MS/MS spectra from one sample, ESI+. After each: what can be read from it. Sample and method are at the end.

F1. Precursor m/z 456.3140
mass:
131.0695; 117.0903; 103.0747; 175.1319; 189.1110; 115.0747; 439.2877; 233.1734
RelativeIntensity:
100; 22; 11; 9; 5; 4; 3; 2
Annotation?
Fragments: 131.0695 C6H11O3+, 117.0903 C6H13O2+. Likely formula C21H42O9 ([M+NH4]+, ion C21H46NO9+). Class: Organooxygen compounds. Retention time: 410 s.
Ranked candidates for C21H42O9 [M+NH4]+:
CC(O)COC(C)COC(C)COC(C)COC(C)COC(C)COC(C)C(=O)O (in silico), p=19%
CC(O)COC(C)COC(C)COC(C)COC(C)COC(C)COCCC(=O)O, p=8%
not listed, p=73%

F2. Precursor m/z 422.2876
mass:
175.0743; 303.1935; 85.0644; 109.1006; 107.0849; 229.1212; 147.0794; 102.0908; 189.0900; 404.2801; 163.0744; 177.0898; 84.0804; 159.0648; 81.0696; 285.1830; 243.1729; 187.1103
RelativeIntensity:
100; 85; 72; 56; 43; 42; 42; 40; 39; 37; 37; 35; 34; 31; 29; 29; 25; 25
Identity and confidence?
Fragment formulas: 303.1935 C19H27O3+, 229.1212 C15H17O2+, 175.0743 C11H11O2+, 109.1006 C8H13+, 107.0849 C8H11+, 85.0644 C5H9O+. Composition C24H40NO5+; not identified further. Retention time: 411 s.

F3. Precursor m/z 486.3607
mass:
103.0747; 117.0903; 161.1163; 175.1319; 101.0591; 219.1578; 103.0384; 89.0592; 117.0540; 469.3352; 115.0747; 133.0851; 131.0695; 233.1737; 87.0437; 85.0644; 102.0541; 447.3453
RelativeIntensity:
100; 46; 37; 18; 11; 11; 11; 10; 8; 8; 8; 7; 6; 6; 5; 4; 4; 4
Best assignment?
Fragments: 219.1578 C11H23O4+, 175.1319 C9H19O3+, 161.1163 C8H17O3+, 117.0903 C6H13O2+, 103.0747 C5H11O2+, 101.0591 C5H9O2+. Likely formula C23H48O9 ([M+NH4]+, ion C23H52NO9+). Retention time: 412 s.

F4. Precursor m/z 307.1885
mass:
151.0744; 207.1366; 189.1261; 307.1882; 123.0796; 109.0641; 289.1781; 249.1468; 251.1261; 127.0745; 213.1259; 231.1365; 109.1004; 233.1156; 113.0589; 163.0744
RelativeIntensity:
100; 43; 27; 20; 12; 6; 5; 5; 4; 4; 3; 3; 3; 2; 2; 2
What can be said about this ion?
Fragment formulas: 207.1366 C13H19O2+, 151.0744 C9H11O2+. Composition C18H27O4+; not identified further. Retention time: 412 s.

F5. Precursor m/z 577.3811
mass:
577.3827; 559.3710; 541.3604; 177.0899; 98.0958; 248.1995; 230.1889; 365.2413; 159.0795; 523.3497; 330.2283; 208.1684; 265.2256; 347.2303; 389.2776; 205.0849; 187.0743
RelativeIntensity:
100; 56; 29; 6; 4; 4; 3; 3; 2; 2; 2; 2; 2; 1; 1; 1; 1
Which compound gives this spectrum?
Peaks explained: 559.3710 C32H51N2O6+, 541.3604 C32H49N2O5+, 177.0899 C11H13O2+, 98.0958 C6H12N+. Composition C32H53N2O7+; not identified further. Retention time: 414 s.

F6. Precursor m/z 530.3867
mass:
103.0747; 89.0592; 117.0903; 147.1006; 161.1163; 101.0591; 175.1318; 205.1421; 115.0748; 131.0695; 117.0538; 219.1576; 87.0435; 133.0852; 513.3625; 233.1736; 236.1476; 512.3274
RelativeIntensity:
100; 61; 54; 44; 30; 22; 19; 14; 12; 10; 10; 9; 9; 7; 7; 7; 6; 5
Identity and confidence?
Peaks explained: 103.0747 C5H11O2+, 89.0592 C4H9O2+. Likely formula C25H52O10 ([M+NH4]+, ion C25H56NO10+). Class: Organooxygen compounds. Retention time: 414 s.

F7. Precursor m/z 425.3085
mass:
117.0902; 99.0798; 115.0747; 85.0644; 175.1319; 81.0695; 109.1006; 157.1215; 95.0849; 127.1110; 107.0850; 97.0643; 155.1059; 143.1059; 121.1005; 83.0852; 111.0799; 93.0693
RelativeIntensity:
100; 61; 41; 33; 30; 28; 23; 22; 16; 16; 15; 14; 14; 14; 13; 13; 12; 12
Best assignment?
Assigned ions: 117.0902 C6H13O2+, 115.0747 C6H11O2+, 99.0798 C6H11O+. Composition C21H45O8+; not identified further. Class: Organooxygen compounds. Retention time: 421 s.

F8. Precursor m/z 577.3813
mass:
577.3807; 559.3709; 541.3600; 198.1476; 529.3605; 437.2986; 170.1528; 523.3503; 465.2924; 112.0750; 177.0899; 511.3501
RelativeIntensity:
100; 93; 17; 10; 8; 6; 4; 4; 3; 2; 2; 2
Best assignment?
Peaks explained: 559.3709 C32H51N2O6+, 541.3600 C32H49N2O5+. Tentative composition C32H53N2O7+. Retention time: 421 s.

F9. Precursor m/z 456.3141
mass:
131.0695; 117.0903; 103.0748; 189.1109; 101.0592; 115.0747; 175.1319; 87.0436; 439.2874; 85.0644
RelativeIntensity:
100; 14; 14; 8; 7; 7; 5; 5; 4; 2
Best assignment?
Fragments: 189.1109 C9H17O4+, 131.0695 C6H11O3+, 117.0903 C6H13O2+, 115.0747 C6H11O2+, 103.0748 C5H11O2+, 101.0592 C5H9O2+. Likely formula C21H42O9 ([M+NH4]+, ion C21H46NO9+). Class: Organooxygen compounds. Retention time: 422 s.
Ranked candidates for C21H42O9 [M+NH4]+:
CC(O)COC(C)COC(C)COC(C)COC(C)COC(C)COC(C)C(=O)O (in silico), p=19%
CC(O)COC(C)COC(C)COC(C)COC(C)COC(C)COCCC(=O)O, p=8%
not listed, p=73%

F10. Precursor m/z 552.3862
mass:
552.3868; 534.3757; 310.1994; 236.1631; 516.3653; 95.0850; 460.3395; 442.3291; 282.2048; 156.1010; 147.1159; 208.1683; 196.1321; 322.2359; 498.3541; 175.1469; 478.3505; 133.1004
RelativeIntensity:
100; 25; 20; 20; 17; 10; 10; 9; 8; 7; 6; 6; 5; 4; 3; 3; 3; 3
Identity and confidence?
Main product ions: 534.3757 C31H52NO6+, 516.3653 C31H50NO5+, 460.3395 C28H46NO4+, 310.1994 C17H28NO4+, 236.1631 C14H22NO2+, 95.0850 C7H11+. Composition C31H54NO7+; not identified further. Retention time: 425 s.

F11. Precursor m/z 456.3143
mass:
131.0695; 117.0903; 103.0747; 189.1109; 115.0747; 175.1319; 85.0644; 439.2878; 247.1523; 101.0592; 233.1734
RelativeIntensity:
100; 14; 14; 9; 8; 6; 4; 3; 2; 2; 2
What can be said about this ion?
Assigned ions: 189.1109 C9H17O4+, 175.1319 C9H19O3+, 131.0695 C6H11O3+, 117.0903 C6H13O2+, 115.0747 C6H11O2+, 103.0747 C5H11O2+. Likely formula C21H42O9 ([M+NH4]+, ion C21H46NO9+). Class: Organooxygen compounds. Retention time: 429 s.
Ranked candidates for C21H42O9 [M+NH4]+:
CC(O)COC(C)COC(C)COC(C)COC(C)COC(C)COC(C)C(=O)O (in silico), p=19%
CC(O)COC(C)COC(C)COC(C)COC(C)COC(C)COCCC(=O)O, p=8%
not listed, p=73%

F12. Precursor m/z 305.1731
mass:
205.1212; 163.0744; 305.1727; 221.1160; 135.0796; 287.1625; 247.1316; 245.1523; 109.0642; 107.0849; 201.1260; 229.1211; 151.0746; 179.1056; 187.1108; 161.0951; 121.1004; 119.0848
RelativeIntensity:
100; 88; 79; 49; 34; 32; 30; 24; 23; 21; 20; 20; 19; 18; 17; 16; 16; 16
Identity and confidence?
Peaks explained: 221.1160 C13H17O3+, 205.1212 C13H17O2+, 163.0744 C10H11O2+, 135.0796 C9H11O+. Composition C18H25O4+; not identified further. Retention time: 430 s.

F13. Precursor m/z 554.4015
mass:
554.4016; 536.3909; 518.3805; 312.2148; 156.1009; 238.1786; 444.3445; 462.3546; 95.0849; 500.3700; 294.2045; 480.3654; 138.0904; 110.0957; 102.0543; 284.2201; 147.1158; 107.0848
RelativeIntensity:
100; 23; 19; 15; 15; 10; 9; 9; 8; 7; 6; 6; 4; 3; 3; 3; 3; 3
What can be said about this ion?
Likely formula C31H55NO7 ([M+H]+, ion C31H56NO7+). Retention time: 434 s.

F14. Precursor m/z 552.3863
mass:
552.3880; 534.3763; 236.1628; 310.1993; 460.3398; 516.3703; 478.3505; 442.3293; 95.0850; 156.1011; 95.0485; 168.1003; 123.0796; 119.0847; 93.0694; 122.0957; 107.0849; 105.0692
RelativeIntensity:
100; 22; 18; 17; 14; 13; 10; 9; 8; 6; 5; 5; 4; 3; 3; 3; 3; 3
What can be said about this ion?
Fragment formulas: 534.3763 C31H52NO6+, 310.1993 C17H28NO4+, 236.1628 C14H22NO2+. Composition C31H54NO7+; not identified further. Retention time: 439 s.

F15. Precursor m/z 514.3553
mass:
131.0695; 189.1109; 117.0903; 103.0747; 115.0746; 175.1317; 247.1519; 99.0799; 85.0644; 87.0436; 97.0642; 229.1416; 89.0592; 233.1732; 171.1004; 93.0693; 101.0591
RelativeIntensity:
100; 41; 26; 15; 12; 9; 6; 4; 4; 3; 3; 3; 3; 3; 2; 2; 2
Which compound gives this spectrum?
Assigned ions: 189.1109 C9H17O4+, 131.0695 C6H11O3+, 117.0903 C6H13O2+. Likely formula C24H48O10 ([M+NH4]+, ion C24H52NO10+). Retention time: 440 s.
Ranked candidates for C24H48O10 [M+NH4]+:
CC(O)COC(C)COC(C)COC(C)COC(C)COC(C)COC(C)COC(C)C(=O)O (in silico), p=12%
CC(O)COC(C)COC(C)COC(C)C(=O)OC(C)COC(C)COC(C)COC(C)CO, p=7%
CC(O)COC(C)COC(C)COC(C)COC(C)COC(C)COC(C)COCCC(=O)O, p=5%
not listed, p=76%

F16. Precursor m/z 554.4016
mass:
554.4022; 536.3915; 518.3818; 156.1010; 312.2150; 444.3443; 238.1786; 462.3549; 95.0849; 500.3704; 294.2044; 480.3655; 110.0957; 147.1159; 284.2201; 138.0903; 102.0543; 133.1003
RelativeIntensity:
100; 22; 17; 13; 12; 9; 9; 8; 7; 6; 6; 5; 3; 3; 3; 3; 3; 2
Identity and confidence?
Fragments: 536.3915 C31H54NO6+, 518.3818 C31H52NO5+, 312.2150 C17H30NO4+, 156.1010 C8H14NO2+. Likely formula C31H55NO7 ([M+H]+, ion C31H56NO7+). Retention time: 440 s.

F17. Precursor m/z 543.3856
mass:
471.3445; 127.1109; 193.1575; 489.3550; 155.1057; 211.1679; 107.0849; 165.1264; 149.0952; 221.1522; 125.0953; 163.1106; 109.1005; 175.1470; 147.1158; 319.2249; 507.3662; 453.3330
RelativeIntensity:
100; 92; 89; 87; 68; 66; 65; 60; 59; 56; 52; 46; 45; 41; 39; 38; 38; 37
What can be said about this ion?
Fragments: 489.3550 C30H49O5+, 471.3445 C30H47O4+, 193.1575 C13H21O+, 127.1109 C8H15O+. Likely formula C30H54O8 ([M+H]+, ion C30H55O8+). Class: Prenol lipids. Retention time: 441 s.

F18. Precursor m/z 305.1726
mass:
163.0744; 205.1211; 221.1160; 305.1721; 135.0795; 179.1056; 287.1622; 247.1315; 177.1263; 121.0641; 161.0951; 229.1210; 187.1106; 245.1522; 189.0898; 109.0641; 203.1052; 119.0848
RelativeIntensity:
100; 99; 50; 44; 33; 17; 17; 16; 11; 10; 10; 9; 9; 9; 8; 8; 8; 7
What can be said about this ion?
Assigned ions: 205.1211 C13H17O2+, 163.0744 C10H11O2+. Composition C18H25O4+; not identified further. Retention time: 442 s.

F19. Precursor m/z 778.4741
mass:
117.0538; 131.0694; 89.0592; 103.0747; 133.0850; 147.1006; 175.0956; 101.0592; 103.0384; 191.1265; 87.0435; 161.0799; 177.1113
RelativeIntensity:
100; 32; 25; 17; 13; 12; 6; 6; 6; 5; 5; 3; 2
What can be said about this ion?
Peaks explained: 131.0694 C6H11O3+, 117.0538 C5H9O3+, 103.0747 C5H11O2+, 89.0592 C4H9O2+. Likely formula C35H68O17 ([M+NH4]+, ion C35H72NO17+). Class: Carboxylic acids and derivatives. Retention time: 443 s.
Ranked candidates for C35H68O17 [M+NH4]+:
COC(=O)CCOCCOCCOCCOCCOCCOCCOCCOCCOCCOCCOCCOCCOCCC(=O)OC(C)(C)C, p=29%
CCOC(=O)CCOCCOCCOCCOCCOCCOCCOCCOCCOCCOCCOCCOCCOCC(=O)OC(C)(C)C, p=15%
CCOC(=O)COCCOCCOCCOCCOCCOCCOCCOCCOCCOCCOCCOCCOCCC(=O)OC(C)(C)C (in silico), p=4%
not listed, p=52%

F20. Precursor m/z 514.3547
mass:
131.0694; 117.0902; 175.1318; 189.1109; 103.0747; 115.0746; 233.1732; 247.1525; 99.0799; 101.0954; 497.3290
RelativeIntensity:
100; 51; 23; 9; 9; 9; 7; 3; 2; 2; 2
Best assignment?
Main product ions: 131.0694 C6H11O3+, 117.0902 C6H13O2+. Likely formula C24H48O10 ([M+NH4]+, ion C24H52NO10+). Retention time: 446 s.
Ranked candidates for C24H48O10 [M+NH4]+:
CC(O)COC(C)COC(C)COC(C)COC(C)COC(C)COC(C)COC(C)C(=O)O (in silico), p=12%
CC(O)COC(C)COC(C)COC(C)C(=O)OC(C)COC(C)COC(C)COC(C)CO, p=7%
CC(O)COC(C)COC(C)COC(C)COC(C)COC(C)COC(C)COCCC(=O)O, p=5%
not listed, p=76%

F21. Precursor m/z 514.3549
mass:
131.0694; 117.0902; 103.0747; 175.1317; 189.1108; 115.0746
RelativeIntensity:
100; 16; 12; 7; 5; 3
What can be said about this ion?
Peaks explained: 131.0694 C6H11O3+, 117.0902 C6H13O2+, 103.0747 C5H11O2+. Likely formula C24H48O10 ([M+NH4]+, ion C24H52NO10+). Class: Organooxygen compounds. Retention time: 452 s.
Ranked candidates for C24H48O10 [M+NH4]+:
CC(O)COC(C)COC(C)COC(C)COC(C)COC(C)COC(C)COC(C)C(=O)O (in silico), p=13%
CC(O)COC(C)COC(C)COC(C)COC(C)COC(C)COC(C)COCCC(=O)O, p=10%
CC(O)COC(C)COC(C)COC(C)C(=O)OC(C)COC(C)COC(C)COC(C)CO, p=4%
not listed, p=73%

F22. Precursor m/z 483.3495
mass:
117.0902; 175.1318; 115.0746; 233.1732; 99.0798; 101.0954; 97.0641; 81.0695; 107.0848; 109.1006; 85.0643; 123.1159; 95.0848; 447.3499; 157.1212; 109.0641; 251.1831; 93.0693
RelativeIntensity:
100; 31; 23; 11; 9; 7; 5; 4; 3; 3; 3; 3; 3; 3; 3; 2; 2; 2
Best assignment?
Main product ions: 175.1318 C9H19O3+, 117.0902 C6H13O2+. Composition C24H51O9+; not identified further. Class: Organooxygen compounds. Retention time: 454 s.

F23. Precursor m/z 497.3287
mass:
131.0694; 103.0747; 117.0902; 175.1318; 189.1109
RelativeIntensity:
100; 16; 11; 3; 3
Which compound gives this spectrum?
Fragments: 131.0694 C6H11O3+, 117.0902 C6H13O2+, 103.0747 C5H11O2+. Tentative composition C24H49O10+. Retention time: 456 s.

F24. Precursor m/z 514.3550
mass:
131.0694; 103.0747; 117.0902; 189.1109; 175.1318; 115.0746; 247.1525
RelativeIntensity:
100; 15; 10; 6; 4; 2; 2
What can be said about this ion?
Likely formula C24H48O10 ([M+NH4]+, ion C24H52NO10+). Class: Organooxygen compounds. Retention time: 458 s.
Ranked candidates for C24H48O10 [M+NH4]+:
CC(O)COC(C)COC(C)COC(C)COC(C)COC(C)COC(C)COC(C)C(=O)O (in silico), p=13%
CC(O)COC(C)COC(C)COC(C)COC(C)COC(C)COC(C)COCCC(=O)O, p=10%
CC(O)COC(C)COC(C)COC(C)C(=O)OC(C)COC(C)COC(C)COC(C)CO, p=4%
not listed, p=73%

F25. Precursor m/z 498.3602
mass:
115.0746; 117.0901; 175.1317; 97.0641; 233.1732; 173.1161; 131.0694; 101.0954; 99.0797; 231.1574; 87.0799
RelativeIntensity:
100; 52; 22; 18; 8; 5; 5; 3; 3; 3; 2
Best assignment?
Fragments: 175.1317 C9H19O3+, 117.0901 C6H13O2+, 115.0746 C6H11O2+. Likely formula C24H48O9 ([M+NH4]+, ion C24H52NO9+). Retention time: 463 s.

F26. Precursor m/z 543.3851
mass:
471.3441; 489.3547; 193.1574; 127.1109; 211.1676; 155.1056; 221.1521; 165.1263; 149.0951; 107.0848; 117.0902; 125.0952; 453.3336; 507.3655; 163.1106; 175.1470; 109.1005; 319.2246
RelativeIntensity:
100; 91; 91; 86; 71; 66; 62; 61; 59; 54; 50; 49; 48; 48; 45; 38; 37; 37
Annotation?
Likely formula C30H54O8 ([M+H]+, ion C30H55O8+). Class: Prenol lipids. Retention time: 465 s.

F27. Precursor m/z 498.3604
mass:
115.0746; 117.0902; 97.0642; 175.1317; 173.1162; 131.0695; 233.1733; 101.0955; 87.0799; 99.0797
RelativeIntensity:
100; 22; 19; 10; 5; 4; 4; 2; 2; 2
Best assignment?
Peaks explained: 175.1317 C9H19O3+, 173.1162 C9H17O3+, 131.0695 C6H11O3+, 117.0902 C6H13O2+, 115.0746 C6H11O2+, 97.0642 C6H9O+. Likely formula C24H48O9 ([M+NH4]+, ion C24H52NO9+). Retention time: 469 s.

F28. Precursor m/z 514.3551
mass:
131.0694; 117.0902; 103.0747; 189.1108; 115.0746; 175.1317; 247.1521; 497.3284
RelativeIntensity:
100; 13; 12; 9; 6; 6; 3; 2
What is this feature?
Assigned ions: 131.0694 C6H11O3+, 117.0902 C6H13O2+. Likely formula C24H48O10 ([M+NH4]+, ion C24H52NO10+). Class: Organooxygen compounds. Retention time: 470 s.
Ranked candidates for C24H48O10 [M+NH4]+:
CC(O)COC(C)COC(C)COC(C)COC(C)COC(C)COC(C)COC(C)C(=O)O (in silico), p=13%
CC(O)COC(C)COC(C)COC(C)COC(C)COC(C)COC(C)COCCC(=O)O, p=10%
CC(O)COC(C)COC(C)COC(C)C(=O)OC(C)COC(C)COC(C)COC(C)CO, p=4%
not listed, p=73%

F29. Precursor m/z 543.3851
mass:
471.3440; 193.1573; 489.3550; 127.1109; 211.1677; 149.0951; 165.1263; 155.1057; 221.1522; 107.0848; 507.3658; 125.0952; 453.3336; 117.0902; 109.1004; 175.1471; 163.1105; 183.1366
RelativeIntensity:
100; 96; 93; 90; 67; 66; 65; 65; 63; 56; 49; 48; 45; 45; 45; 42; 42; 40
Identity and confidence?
Fragment formulas: 471.3440 C30H47O4+, 193.1573 C13H21O+. Likely formula C30H54O8 ([M+H]+, ion C30H55O8+). Class: Prenol lipids. Retention time: 470 s.

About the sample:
Source given for the study: environmental samples
Mass spectrometer: Q Exactive
Preparation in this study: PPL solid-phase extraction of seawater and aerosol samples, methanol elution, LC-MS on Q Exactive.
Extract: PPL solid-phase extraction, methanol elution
Time: bloom 2B
Study: IIN - MART2018 Sea Spray Aerosol
MassIVE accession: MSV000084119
